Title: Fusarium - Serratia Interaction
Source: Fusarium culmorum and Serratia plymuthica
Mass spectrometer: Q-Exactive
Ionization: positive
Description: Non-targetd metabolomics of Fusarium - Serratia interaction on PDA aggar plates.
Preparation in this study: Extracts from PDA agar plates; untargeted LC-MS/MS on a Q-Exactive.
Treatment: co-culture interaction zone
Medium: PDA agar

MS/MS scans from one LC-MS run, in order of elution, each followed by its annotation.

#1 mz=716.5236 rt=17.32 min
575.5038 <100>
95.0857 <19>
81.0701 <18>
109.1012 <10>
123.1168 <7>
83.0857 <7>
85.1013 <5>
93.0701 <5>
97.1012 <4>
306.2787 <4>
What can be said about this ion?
Level 3: PE 34:2 | C39H74NO8P | [M+H]+. Sum composition; the individual chains are not resolved.
Assigned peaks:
  81.0701: C6H9+
  83.0857: C6H11+
  85.1013: C6H13+
  93.0701: C7H9+
  95.0857: C7H11+
  97.1012: C7H13+
  109.1012: C8H13+
  123.1168: C9H15+
  306.2787: C20H36NO+
  575.5038: C37H67O4+

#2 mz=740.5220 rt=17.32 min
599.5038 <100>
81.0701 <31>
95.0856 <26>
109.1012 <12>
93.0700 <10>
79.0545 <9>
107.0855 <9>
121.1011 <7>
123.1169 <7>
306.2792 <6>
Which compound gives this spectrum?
PE 36:4, C41H74NO8P, [M+H]+; phosphatidylethanolamine by its class-specific fragments. Sum composition; the individual chains are not resolved.
Assigned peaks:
  79.0545: C6H7+
  81.0701: C6H9+
  93.0700: C7H9+
  95.0856: C7H11+
  107.0855: C8H11+
  109.1012: C8H13+
  121.1011: C9H13+
  123.1169: C9H15+
  306.2792: C20H36NO+
  599.5038: C39H67O4+

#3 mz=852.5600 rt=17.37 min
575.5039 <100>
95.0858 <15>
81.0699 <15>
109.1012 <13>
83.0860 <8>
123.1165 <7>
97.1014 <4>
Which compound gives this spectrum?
PI 34:2, C43H79O13P, [M+NH4]+; phosphatidylinositol by its class-specific fragments.
Assigned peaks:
  81.0699: C6H9+
  83.0860: C6H11+
  95.0858: C7H11+
  97.1014: C7H13+
  109.1012: C8H13+
  123.1165: C9H15+
  575.5039: C37H67O4+

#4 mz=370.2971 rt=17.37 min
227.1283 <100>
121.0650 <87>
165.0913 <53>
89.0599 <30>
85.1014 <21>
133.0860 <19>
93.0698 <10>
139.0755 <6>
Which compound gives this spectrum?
Likely formula C21H36O4 ([M+NH4]+, ion C21H40NO4+). Likely class: Phenol ethers.
Possible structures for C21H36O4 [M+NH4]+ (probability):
  CCCCCCC(C)(C)c1ccc(OCCOCCOCCO)cc1, p=29%
  not listed, p=71%
Assigned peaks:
  85.1014: C6H13+
  93.0698: C7H9+
  121.0650: C8H9O+
  139.0755: C8H11O2+
  165.0913: C10H13O2+
  227.1283: C12H19O4+

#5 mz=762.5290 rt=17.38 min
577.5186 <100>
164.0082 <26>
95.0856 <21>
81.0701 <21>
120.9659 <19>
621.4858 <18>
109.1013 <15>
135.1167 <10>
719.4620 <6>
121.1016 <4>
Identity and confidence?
Lipid: PS 34:1 (C40H76NO10P, [M+H]+).
Assigned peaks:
  81.0701: C6H9+
  95.0856: C7H11+
  109.1013: C8H13+
  121.1016: C9H13+
  135.1167: C10H15+
  577.5186: C37H69O4+
  621.4858: C34H70O7P+

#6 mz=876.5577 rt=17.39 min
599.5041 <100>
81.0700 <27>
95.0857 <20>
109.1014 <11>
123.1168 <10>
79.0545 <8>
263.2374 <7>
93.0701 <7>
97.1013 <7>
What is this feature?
[M+NH4]+ of PI 36:4, C45H79O13P (rule-based lipid annotation).
Assigned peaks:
  79.0545: C6H7+
  81.0700: C6H9+
  93.0701: C7H9+
  95.0857: C7H11+
  97.1013: C7H13+
  109.1014: C8H13+
  123.1168: C9H15+
  263.2374: C18H31O+
  599.5041: C39H67O4+

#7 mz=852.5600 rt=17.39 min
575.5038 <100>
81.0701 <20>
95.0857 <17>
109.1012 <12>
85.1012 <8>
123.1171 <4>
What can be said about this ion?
Fragments are those of a phosphatidylinositol. Mass fits PI 34:2, C43H79O13P, as [M+NH4]+. Only the total of carbons and double bonds is known.
Assigned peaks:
  81.0701: C6H9+
  85.1012: C6H13+
  95.0857: C7H11+
  109.1012: C8H13+
  123.1171: C9H15+
  575.5038: C37H67O4+

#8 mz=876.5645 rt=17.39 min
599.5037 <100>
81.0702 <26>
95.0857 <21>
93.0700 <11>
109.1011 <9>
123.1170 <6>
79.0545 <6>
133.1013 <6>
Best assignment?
Level 3: PI 36:4 | C45H79O13P | [M+NH4]+. Sum composition; the individual chains are not resolved.
Assigned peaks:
  79.0545: C6H7+
  81.0702: C6H9+
  93.0700: C7H9+
  95.0857: C7H11+
  109.1011: C8H13+
  123.1170: C9H15+
  133.1013: C10H13+
  599.5037: C39H67O4+

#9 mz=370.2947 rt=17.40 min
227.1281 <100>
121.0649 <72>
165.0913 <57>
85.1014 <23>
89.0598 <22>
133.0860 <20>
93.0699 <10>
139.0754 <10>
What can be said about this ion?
Likely formula C21H36O4 ([M+NH4]+, ion C21H40NO4+). Likely class: Phenol ethers.
Possible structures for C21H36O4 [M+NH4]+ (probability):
  CCCCCCC(C)(C)c1ccc(OCCOCCOCCO)cc1, p=29%
  not listed, p=71%
Assigned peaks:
  85.1014: C6H13+
  93.0699: C7H9+
  121.0649: C8H9O+
  139.0754: C8H11O2+
  165.0913: C10H13O2+
  227.1281: C12H19O4+

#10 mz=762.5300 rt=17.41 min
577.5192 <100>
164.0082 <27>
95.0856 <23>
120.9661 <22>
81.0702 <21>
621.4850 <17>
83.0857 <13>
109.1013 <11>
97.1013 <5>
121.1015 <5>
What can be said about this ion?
PS 34:1, C40H76NO10P, [M+H]+; phosphatidylserine by its class-specific fragments.
Assigned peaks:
  81.0702: C6H9+
  83.0857: C6H11+
  95.0856: C7H11+
  97.1013: C7H13+
  109.1013: C8H13+
  121.1015: C9H13+
  577.5192: C37H69O4+
  621.4850: C34H70O7P+

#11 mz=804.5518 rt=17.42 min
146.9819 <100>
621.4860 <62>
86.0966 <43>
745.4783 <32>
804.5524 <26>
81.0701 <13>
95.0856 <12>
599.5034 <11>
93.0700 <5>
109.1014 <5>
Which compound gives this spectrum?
The ion is C44H80NNaO8P+. Likely class: Glycerophospholipids.
Assigned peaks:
  81.0701: C6H9+
  86.0966: C5H12N+
  93.0700: C7H9+
  95.0856: C7H11+
  109.1014: C8H13+
  146.9819: C2H5NaO4P+
  745.4783: C41H71NaO8P+ (C3H9N lost)
  804.5524: precursor

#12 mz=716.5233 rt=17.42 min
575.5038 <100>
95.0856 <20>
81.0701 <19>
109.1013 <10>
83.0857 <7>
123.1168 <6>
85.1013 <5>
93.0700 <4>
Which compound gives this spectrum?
Fragments are those of a phosphatidylethanolamine. Mass fits PE 34:2, C39H74NO8P, as [M+H]+.
Assigned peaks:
  81.0701: C6H9+
  83.0857: C6H11+
  85.1013: C6H13+
  93.0700: C7H9+
  95.0856: C7H11+
  109.1013: C8H13+
  123.1168: C9H15+
  575.5038: C37H67O4+

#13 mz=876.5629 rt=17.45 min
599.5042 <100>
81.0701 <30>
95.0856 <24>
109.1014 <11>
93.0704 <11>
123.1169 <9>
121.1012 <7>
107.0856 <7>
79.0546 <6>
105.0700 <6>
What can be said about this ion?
Fragments are those of a phosphatidylinositol. Mass fits PI 36:4, C45H79O13P, as [M+NH4]+.
Assigned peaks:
  79.0546: C6H7+
  81.0701: C6H9+
  93.0704: C7H9+
  95.0856: C7H11+
  105.0700: C8H9+
  107.0856: C8H11+
  109.1014: C8H13+
  121.1012: C9H13+
  123.1169: C9H15+
  599.5042: C39H67O4+

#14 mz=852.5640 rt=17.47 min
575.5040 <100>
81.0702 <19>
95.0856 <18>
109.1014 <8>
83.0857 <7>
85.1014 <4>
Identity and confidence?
[M+NH4]+ of PI 34:2, C43H79O13P (rule-based lipid annotation).
Assigned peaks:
  81.0702: C6H9+
  83.0857: C6H11+
  85.1014: C6H13+
  95.0856: C7H11+
  109.1014: C8H13+
  575.5040: C37H67O4+

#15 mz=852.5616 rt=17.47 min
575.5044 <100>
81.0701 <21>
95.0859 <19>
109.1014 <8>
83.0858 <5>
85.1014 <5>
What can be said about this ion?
phosphatidylinositol; PI 34:2; C43H79O13P; [M+NH4]+.
Assigned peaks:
  81.0701: C6H9+
  83.0858: C6H11+
  85.1014: C6H13+
  95.0859: C7H11+
  109.1014: C8H13+
  575.5044: C37H67O4+

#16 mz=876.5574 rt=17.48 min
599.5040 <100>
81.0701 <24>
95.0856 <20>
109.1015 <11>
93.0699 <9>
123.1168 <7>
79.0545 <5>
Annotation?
PI 36:4, C45H79O13P, [M+NH4]+; phosphatidylinositol by its class-specific fragments. Sum composition; the individual chains are not resolved.
Assigned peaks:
  79.0545: C6H7+
  81.0701: C6H9+
  93.0699: C7H9+
  95.0856: C7H11+
  109.1015: C8H13+
  123.1168: C9H15+
  599.5040: C39H67O4+

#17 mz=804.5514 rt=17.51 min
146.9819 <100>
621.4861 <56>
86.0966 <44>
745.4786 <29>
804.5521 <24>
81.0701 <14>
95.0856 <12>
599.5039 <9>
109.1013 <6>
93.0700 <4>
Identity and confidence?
The ion is C44H80NNaO8P+. Likely class: Glycerophospholipids.
Assigned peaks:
  81.0701: C6H9+
  86.0966: C5H12N+
  93.0700: C7H9+
  95.0856: C7H11+
  109.1013: C8H13+
  146.9819: C2H5NaO4P+
  745.4786: C41H71NaO8P+ (C3H9N lost)
  804.5521: precursor

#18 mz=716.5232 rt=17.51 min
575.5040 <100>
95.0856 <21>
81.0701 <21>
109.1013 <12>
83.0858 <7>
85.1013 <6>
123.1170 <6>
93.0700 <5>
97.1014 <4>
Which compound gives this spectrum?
Lipid: PE 34:2 (C39H74NO8P, [M+H]+).
Assigned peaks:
  81.0701: C6H9+
  83.0858: C6H11+
  85.1013: C6H13+
  93.0700: C7H9+
  95.0856: C7H11+
  97.1014: C7H13+
  109.1013: C8H13+
  123.1170: C9H15+
  575.5040: C37H67O4+

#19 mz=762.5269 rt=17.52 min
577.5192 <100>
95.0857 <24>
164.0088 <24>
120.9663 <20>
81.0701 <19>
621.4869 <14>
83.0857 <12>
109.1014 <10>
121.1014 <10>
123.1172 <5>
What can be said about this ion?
Fragments are those of a phosphatidylserine. Mass fits PS 34:1, C40H76NO10P, as [M+H]+. Only the total of carbons and double bonds is known.
Assigned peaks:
  81.0701: C6H9+
  83.0857: C6H11+
  95.0857: C7H11+
  109.1014: C8H13+
  121.1014: C9H13+
  123.1172: C9H15+
  577.5192: C37H69O4+
  621.4869: C34H70O7P+

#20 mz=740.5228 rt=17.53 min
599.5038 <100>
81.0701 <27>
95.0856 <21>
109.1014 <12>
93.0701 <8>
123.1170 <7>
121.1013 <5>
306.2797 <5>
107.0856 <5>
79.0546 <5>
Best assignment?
phosphatidylethanolamine; PE 36:4; C41H74NO8P; [M+H]+.
Assigned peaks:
  79.0546: C6H7+
  81.0701: C6H9+
  93.0701: C7H9+
  95.0856: C7H11+
  107.0856: C8H11+
  109.1014: C8H13+
  121.1013: C9H13+
  123.1170: C9H15+
  306.2797: C20H36NO+
  599.5038: C39H67O4+
